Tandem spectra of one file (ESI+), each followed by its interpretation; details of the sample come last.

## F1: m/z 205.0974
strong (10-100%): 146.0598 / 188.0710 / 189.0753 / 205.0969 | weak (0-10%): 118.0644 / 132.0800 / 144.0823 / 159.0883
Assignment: Fragments: 188.0710 C11H10NO2+, 146.0598 C9H8NO+, 132.0800 C9H10N+, 118.0644 C8H8N+. C11H12N2O2, seen as [M+H]+. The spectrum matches Tryptophan, NC(Cc1c[nH]c2ccccc12)C(=O)O (MSI level 2). The spectrum does not separate it from O=C(O)CNCc1c[nH]c2ccccc12. Retention 1.2 min.

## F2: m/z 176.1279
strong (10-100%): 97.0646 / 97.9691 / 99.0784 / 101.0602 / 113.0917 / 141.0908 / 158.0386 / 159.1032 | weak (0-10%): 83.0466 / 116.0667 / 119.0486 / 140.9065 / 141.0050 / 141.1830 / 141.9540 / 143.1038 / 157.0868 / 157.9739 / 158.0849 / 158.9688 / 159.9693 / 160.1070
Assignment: Peaks explained: 141.0908 C8H13O2+, 97.0646 C6H9O+. Composition C8H18NO3+; not identified further. Estimated probability 1.00. Retention 1.6 min.

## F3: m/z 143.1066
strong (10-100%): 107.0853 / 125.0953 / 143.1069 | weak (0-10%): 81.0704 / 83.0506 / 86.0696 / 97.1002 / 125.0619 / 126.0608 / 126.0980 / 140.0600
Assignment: Fragment formulas: 125.0953 C8H13O+, 107.0853 C8H11+, 97.1002 C7H13+. Ion C8H15O2+, likely [M+H]+ of C8H14O2; structure open. Estimated probability 0.97. Retention 1.2 min.
Candidates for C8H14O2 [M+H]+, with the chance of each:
- gamma-Octanolactone, CCCCC1CCC(=O)O1 0.10
- 3,6-Octanedione, CCC(=O)CCC(=O)CC 0.04
- 6-methylheptane-2,5-dione, CC(=O)CCC(=O)C(C)C 0.04
- 3-methylheptane-2,6-dione, CC(=O)CCC(C)C(C)=O 0.03
- 2,5-Octanedione, CCCC(=O)CCC(C)=O 0.03
- none of these 0.76

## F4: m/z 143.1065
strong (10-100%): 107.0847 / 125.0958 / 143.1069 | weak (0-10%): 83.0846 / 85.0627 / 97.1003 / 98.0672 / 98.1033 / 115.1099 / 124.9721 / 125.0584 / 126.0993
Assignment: Fragment formulas: 125.0958 C8H13O+, 107.0847 C8H11+, 97.1003 C7H13+. Ion C8H15O2+, likely [M+H]+ of C8H14O2; structure open. Estimated probability 0.97. Retention 1.3 min.
Candidates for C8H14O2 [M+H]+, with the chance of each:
- CCCC1CCCC(=O)O1 0.21
- gamma-Octanolactone, CCCCC1CCC(=O)O1 0.12
- none of these 0.67

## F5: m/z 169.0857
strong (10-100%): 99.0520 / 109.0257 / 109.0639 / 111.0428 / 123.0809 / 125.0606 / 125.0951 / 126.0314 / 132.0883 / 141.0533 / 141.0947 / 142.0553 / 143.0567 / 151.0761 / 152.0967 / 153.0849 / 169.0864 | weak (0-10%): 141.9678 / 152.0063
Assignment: Peaks explained: 151.0761 C9H11O2+, 125.0606 C7H9O2+, 123.0809 C8H11O+, 109.0639 C7H9O+. Ion C9H13O3+, likely [M+H]+ of C9H12O3; structure open. Estimated probability 0.91. Retention 2.0 min.

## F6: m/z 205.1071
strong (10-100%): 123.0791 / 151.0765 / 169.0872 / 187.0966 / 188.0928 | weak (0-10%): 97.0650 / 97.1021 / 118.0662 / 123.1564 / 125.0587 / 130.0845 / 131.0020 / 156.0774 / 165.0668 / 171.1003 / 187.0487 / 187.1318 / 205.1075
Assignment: Assigned ions: 187.0966 C9H15O4+, 169.0872 C9H13O3+, 151.0765 C9H11O2+. Ion C9H17O5+, likely [M+H]+ of C9H16O5; structure open. Estimated probability 0.93. Retention 2.0 min.

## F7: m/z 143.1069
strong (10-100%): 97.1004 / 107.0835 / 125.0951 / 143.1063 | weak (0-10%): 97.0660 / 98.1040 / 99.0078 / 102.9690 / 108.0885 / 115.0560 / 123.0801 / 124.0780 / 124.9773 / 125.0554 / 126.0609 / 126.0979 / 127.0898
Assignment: Peaks explained: 125.0951 C8H13O+, 97.1004 C7H13+. Ion C8H15O2+, likely [M+H]+ of C8H14O2; structure open. Estimated probability 0.93. Retention 1.1 min.
Candidates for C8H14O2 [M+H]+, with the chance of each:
- CCCC1CCCC(=O)O1 0.21
- 5-propan-2-yloxan-2-one, CC(C)C1CCC(=O)OC1 0.05
- 4-butyloxolan-2-one, CCCCC1COC(=O)C1 0.04
- gamma-Octanolactone, CCCCC1CCC(=O)O1 0.03
- none of these 0.67

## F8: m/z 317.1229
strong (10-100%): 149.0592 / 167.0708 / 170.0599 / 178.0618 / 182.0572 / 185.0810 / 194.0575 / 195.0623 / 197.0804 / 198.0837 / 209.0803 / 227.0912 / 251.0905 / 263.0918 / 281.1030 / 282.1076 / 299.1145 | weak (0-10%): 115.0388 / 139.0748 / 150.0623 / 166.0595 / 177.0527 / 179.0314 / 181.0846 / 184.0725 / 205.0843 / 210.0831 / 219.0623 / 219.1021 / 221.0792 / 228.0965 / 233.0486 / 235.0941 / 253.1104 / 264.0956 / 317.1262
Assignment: Assigned ions: 209.0803 C11H13O4+, 197.0804 C10H13O4+. Composition C14H21O8+; not identified further. Estimated probability 1.00. Retention 2.3 min.

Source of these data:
Species named by the depositors: Homo sapiens
Acquired on: maXis
Preparation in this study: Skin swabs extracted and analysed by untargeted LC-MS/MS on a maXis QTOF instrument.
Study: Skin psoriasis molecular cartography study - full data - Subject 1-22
